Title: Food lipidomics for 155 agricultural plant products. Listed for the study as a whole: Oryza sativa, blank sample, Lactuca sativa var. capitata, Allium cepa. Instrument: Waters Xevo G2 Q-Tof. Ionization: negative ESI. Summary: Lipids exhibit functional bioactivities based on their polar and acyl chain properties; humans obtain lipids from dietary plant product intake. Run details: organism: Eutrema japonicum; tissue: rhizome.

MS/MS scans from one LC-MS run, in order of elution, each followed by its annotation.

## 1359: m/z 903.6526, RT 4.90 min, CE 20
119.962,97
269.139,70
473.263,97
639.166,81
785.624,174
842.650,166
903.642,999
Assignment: Unknown.

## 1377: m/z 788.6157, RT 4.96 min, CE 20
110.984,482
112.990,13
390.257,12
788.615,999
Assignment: No annotation.

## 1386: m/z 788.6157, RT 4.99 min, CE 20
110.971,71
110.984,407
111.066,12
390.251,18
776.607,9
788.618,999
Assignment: No annotation.

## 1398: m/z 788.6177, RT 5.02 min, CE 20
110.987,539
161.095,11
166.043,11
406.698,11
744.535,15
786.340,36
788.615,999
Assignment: Not annotated.

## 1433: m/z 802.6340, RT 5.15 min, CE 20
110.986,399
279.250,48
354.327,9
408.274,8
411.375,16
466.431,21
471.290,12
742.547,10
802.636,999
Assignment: No annotation.

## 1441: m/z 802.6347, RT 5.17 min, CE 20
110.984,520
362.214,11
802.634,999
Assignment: No annotation.

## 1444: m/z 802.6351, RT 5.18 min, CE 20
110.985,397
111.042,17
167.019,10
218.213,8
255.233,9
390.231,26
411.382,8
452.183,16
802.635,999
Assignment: Not annotated.

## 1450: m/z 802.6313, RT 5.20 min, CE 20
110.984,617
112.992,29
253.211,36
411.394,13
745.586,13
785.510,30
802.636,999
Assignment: Not annotated.
